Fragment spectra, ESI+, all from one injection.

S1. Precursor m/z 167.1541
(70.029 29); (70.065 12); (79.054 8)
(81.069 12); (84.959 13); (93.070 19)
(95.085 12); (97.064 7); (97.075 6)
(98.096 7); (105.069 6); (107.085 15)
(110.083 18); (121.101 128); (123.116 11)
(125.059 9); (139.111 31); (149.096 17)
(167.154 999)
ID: Ion formula C10H19N2+; adduct and structure open. Retention time: 4.6 min.
Peaks: 167.154: C10H19N2+ (precursor); 123.116: C9H15+; 121.101: C9H13+; 107.085: C8H11+; 98.096: C6H12N+; 97.075: C5H9N2+; 95.085: C7H11+; 93.070: C7H9+; 81.069: C6H9+; 79.054: C6H7+; 70.065: C4H8N+

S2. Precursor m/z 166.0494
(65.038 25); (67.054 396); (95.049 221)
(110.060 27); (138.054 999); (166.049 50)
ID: Ion formula C8H8NO3+; adduct and structure open. Retention time: 5.0 min.
Peaks: 166.049: C8H8NO3+ (precursor); 138.054: C7H8NO2+; 95.049: C6H7O+; 67.054: C5H7+

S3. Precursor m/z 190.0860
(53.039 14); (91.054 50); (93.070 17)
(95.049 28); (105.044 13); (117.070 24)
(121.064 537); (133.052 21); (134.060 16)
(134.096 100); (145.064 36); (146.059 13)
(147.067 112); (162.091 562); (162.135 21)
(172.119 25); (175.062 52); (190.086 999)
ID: Ion formula C11H12NO2+; adduct and structure open. Retention time: 5.4 min.
Peaks: 190.086: C11H12NO2+ (precursor); 162.091: C10H12NO+; 147.067: C9H9NO+•; 145.064: C10H9O+; 134.096: C9H12N+; 121.064: C8H9O+; 117.070: C9H9+; 95.049: C6H7O+; 91.054: C7H7+

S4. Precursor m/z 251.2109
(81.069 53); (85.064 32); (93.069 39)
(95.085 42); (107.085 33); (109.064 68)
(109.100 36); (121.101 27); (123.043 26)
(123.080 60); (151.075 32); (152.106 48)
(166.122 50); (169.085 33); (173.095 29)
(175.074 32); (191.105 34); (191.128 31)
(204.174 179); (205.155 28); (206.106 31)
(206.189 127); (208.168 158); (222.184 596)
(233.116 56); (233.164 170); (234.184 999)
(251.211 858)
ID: Ion formula C15H27N2O+; adduct and structure open. Retention time: 5.2 min.
Peaks: 251.211: C15H27N2O+ (precursor); 234.184: C15H24NO+; 222.184: C14H24NO+; 208.168: C13H22NO+; 206.189: C14H24N+; 204.174: C14H22N+; 166.122: C10H16NO+; 152.106: C9H14NO+; 123.080: C8H11O+; 109.064: C7H9O+; 95.085: C7H11+; 81.069: C6H9+

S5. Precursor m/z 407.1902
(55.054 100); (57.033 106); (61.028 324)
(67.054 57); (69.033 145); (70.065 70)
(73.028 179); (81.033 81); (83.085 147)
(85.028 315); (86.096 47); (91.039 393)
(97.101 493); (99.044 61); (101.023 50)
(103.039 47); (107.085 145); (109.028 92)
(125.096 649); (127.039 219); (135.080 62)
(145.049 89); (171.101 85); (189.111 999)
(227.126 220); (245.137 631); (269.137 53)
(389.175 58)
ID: Ion formula C18H31O10+; adduct and structure open. Retention time: 4.7 min.
Peaks: 269.137: C14H21O5+; 245.137: C12H21O5+; 189.111: C9H17O4+; 171.101: C9H15O3+; 145.049: C6H9O4+; 135.080: C9H11O+; 127.039: C6H7O3+; 125.096: C8H13O+; 109.028: C6H5O2+; 107.085: C8H11+; 103.039: C4H7O3+; 101.023: C4H5O3+; 99.044: C5H7O2+; 97.101: C7H13+; 91.039: C3H7O3+; 85.028: C4H5O2+; 83.085: C6H11+; 81.033: C5H5O+; 73.028: C3H5O2+; 69.033: C4H5O+; 67.054: C5H7+; 61.028: C2H5O2+; 57.033: C3H5O+; 55.054: C4H7+

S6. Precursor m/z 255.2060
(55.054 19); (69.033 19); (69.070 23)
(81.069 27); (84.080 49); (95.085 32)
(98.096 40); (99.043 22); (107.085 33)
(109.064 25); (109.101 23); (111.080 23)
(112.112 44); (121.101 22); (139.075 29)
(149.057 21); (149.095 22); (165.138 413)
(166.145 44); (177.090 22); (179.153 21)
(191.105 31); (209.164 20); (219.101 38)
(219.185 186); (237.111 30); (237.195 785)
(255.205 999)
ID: Tentative composition C14H27N2O2+. Retention time: 4.4 min.
Peaks: 255.205: C14H27N2O2+ (precursor); 237.195: C14H25N2O+; 219.185: C14H23N2+; 165.138: C10H17N2+; 112.112: C7H14N+; 107.085: C8H11+; 98.096: C6H12N+; 95.085: C7H11+; 84.080: C5H10N+

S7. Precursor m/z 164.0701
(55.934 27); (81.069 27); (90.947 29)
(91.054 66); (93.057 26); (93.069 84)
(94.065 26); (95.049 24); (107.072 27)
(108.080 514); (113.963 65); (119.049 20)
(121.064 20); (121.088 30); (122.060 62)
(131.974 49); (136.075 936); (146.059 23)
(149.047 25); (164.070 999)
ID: Ion formula C9H10NO2+; adduct and structure open. Retention time: 5.0 min.
Peaks: 164.070: C9H10NO2+ (precursor); 136.075: C8H10NO+; 122.060: C7H8NO+; 108.080: C7H10N+; 93.069: C7H9+; 91.054: C7H7+

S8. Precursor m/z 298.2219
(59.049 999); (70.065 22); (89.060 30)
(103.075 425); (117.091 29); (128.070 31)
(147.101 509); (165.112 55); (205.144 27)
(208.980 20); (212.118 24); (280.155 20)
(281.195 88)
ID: Likely formula C13H28O6 ([M+NH4]+, ion C13H32NO6+). Retention time: 4.6 min.
Ranked candidates for C13H28O6 [M+NH4]+: COCCOCCCOCCOCCOCCOC (in silico): 0.09; OCCCOCCCOCCCOCCOCCO (in silico): 0.03; something else: 0.88
Peaks: 281.195: C13H29O6+; 165.112: C7H17O4+; 147.101: C7H15O3+; 103.075: C5H11O2+; 59.049: C3H7O+

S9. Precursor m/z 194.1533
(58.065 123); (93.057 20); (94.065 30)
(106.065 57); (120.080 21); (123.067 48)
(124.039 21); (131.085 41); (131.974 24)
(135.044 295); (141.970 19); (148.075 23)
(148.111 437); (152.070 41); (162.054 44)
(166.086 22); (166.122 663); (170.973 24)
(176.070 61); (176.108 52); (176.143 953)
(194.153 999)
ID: Likely formula C12H19NO ([M+H]+, ion C12H20NO+). Retention time: 4.9 min.
Peaks: 194.153: C12H20NO+ (precursor); 176.143: C12H18N+; 166.122: C10H16NO+; 148.111: C10H14N+; 131.085: C10H11+; 106.065: C7H8N+; 58.065: C3H8N+

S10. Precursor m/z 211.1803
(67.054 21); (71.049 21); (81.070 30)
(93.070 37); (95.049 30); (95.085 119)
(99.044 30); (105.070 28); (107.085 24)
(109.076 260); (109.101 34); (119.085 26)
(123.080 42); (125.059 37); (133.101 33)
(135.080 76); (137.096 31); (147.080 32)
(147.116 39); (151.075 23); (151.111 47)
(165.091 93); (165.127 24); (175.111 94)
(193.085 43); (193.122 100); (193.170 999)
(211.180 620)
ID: Ion formula C12H23N2O+; adduct and structure open. Retention time: 5.1 min.
Peaks: 211.180: C12H23N2O+ (precursor); 193.170: C12H21N2+; 151.111: C10H15O+; 123.080: C8H11O+; 109.076: C6H9N2+; 95.085: C7H11+

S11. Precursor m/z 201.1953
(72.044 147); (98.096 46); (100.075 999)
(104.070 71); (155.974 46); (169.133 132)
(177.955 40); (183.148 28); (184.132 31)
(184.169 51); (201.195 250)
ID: Likely formula C11H24N2O ([M+H]+, ion C11H25N2O+). Retention time: 4.1 min.
Ranked candidates for C11H24N2O [M+H]+: CCCCCCNCCCNC(C)=O (in silico): 0.12; CCC(C)C(C)NCCCNC(C)=O (in silico): 0.05; something else: 0.83
Peaks: 201.195: C11H25N2O+ (precursor); 184.169: C11H22NO+; 100.075: C5H10NO+; 98.096: C6H12N+; 72.044: C3H6NO+

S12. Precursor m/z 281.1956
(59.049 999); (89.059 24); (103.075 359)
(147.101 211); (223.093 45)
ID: Likely formula C13H28O6 ([M+H]+, ion C13H29O6+). Retention time: 4.6 min.
Peaks: 147.101: C7H15O3+; 103.075: C5H11O2+; 59.049: C3H7O+

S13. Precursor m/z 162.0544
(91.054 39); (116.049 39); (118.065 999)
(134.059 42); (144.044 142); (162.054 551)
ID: C9H7NO2, seen as [M+H]+. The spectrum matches Indole-3-carboxylic acid, OC(=O)c1c[nH]c2ccccc12 (MSI level 2). Regioisomers cannot be ruled out by MS2. Retention time: 5.6 min.
Peaks: 162.054: C9H8NO2+ (precursor); 144.044: C9H6NO+; 134.059: C8H8NO+; 118.065: C8H8N+; 116.049: C8H6N+; 91.054: C7H7+

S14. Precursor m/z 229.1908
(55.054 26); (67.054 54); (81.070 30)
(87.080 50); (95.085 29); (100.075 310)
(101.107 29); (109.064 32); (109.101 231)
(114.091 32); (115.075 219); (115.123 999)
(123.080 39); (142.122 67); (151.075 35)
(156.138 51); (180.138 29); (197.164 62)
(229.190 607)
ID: Ion formula C12H25N2O2+; adduct and structure open. Retention time: 5.2 min.
Peaks: 229.190: C12H25N2O2+ (precursor); 197.164: C11H21N2O+; 156.138: C9H18NO+; 142.122: C8H16NO+; 115.123: C6H15N2+; 115.075: C6H11O2+; 109.101: C8H13+; 100.075: C5H10NO+; 87.080: C5H11O+; 67.054: C5H7+

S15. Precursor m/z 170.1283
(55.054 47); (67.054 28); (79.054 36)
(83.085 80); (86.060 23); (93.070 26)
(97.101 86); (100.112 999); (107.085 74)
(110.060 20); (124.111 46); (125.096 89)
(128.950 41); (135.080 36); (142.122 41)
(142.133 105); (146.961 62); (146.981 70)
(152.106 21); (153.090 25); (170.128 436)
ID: Likely formula C8H15N3O ([M+H]+, ion C8H16N3O+). Retention time: 4.4 min.
Ranked candidates for C8H15N3O [M+H]+: 2-amino-4-pentyl-1,4-dihydroimidazol-5-one, CCCCCC1N=C(N)NC1=O: 0.49; 2-amino-4-methyl-4-(2-methylpropyl)-1H-imidazol-5-one, CC(C)CC1(C)N=C(N)NC1=O: 0.04; something else: 0.47
Peaks: 170.128: C8H16N3O+ (precursor); 142.133: C7H16N3+; 100.112: C6H14N+; 97.101: C7H13+; 83.085: C6H11+; 55.054: C4H7+

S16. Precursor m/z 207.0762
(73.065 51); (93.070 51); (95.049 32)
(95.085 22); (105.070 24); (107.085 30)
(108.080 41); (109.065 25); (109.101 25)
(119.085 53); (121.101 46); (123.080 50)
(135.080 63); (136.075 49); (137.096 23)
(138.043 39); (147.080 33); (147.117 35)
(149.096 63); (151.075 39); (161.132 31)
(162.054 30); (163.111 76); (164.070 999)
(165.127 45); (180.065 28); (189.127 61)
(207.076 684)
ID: Ion formula C10H11N2O3+; adduct and structure open. May be an in-source fragment. Retention time: 4.8 min.
Peaks: 207.076: C10H11N2O3+ (precursor); 164.070: C9H10NO2+; 136.075: C8H10NO+; 135.080: C9H11O+; 123.080: C8H11O+; 119.085: C9H11+; 108.080: C7H10N+; 93.070: C7H9+

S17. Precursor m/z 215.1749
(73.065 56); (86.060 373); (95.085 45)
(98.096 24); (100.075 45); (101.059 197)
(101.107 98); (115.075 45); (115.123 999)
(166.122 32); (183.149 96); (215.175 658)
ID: Ion formula C11H23N2O2+; adduct and structure open. Retention time: 4.4 min.
Peaks: 215.175: C11H23N2O2+ (precursor); 183.149: C10H19N2O+; 115.123: C6H15N2+; 115.075: C6H11O2+; 101.107: C5H13N2+; 101.059: C5H9O2+; 100.075: C5H10NO+; 95.085: C7H11+; 86.060: C4H8NO+; 73.065: C4H9O+

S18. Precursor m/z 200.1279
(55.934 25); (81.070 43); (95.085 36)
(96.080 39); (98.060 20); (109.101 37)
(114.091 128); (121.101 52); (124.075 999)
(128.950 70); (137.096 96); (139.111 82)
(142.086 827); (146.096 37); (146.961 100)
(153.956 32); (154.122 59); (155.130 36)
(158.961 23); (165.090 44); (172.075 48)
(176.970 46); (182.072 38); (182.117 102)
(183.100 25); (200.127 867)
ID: Ion formula C10H18NO3+; adduct and structure open. Retention time: 3.9 min.
Peaks: 200.127: C10H18NO3+ (precursor); 182.117: C10H16NO2+; 165.090: C10H13O2+; 154.122: C9H16NO+; 142.086: C7H12NO2+; 139.111: C9H15O+; 137.096: C9H13O+; 124.075: C7H10NO+; 121.101: C9H13+; 114.091: C6H12NO+; 81.070: C6H9+

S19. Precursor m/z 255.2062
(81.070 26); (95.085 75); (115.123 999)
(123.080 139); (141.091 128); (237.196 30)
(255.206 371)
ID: Ion formula C14H27N2O2+; adduct and structure open. Retention time: 5.3 min.
Peaks: 255.206: C14H27N2O2+ (precursor); 141.091: C8H13O2+; 123.080: C8H11O+; 115.123: C6H15N2+; 95.085: C7H11+

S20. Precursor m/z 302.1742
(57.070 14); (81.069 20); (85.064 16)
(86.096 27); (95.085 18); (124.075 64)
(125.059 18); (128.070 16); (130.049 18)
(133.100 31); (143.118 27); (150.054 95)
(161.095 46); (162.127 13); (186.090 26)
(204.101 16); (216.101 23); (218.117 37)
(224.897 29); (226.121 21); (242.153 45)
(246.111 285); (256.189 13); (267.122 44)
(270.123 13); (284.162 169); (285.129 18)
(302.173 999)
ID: Likely formula C18H23NO3 ([M+H]+, ion C18H24NO3+). Retention time: 4.4 min.
Peaks: 302.173: C18H24NO3+ (precursor); 246.111: C14H16NO3+; 242.153: C16H20NO+; 218.117: C13H16NO2+; 216.101: C13H14NO2+; 204.101: C12H14NO2+; 186.090: C12H12NO+; 162.127: C11H16N+; 161.095: C11H13O+; 150.054: C8H8NO2+; 133.100: C10H13+; 130.049: C5H8NO3+; 128.070: C6H10NO2+; 125.059: C7H9O2+; 124.075: C7H10NO+; 95.085: C7H11+; 86.096: C5H12N+; 85.064: C5H9O+; 81.069: C6H9+; 57.070: C4H9+

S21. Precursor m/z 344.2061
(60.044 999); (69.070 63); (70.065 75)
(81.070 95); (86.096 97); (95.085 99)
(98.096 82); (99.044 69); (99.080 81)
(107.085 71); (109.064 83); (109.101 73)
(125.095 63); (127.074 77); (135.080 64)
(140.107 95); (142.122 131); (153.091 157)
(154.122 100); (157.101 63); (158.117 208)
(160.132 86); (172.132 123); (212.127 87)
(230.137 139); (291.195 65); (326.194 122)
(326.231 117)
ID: Likely formula C17H29NO6 ([M+H]+, ion C17H30NO6+). Retention time: 5.7 min.
Peaks: 230.137: C11H20NO4+; 212.127: C11H18NO3+; 160.132: C8H18NO2+; 158.117: C8H16NO2+; 157.101: C12H13+; 154.122: C9H16NO+; 153.091: C9H13O2+; 142.122: C8H16NO+; 140.107: C8H14NO+; 135.080: C9H11O+; 127.074: C7H11O2+; 125.095: C8H13O+; 109.101: C8H13+; 109.064: C7H9O+; 107.085: C8H11+; 99.080: C6H11O+; 99.044: C5H7O2+; 98.096: C6H12N+; 95.085: C7H11+; 86.096: C5H12N+; 81.070: C6H9+; 70.065: C4H8N+; 69.070: C5H9+; 60.044: C2H6NO+

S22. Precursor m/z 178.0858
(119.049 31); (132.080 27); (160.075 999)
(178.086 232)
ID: Ion formula C10H12NO2+; adduct and structure open. Retention time: 3.9 min.
Peaks: 178.086: C10H12NO2+ (precursor); 160.075: C10H10NO+

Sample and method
Source given for the study: environmental samples
Material: algae extract
Method: laboratory 16
Extract: PPL solid-phase extraction
Title: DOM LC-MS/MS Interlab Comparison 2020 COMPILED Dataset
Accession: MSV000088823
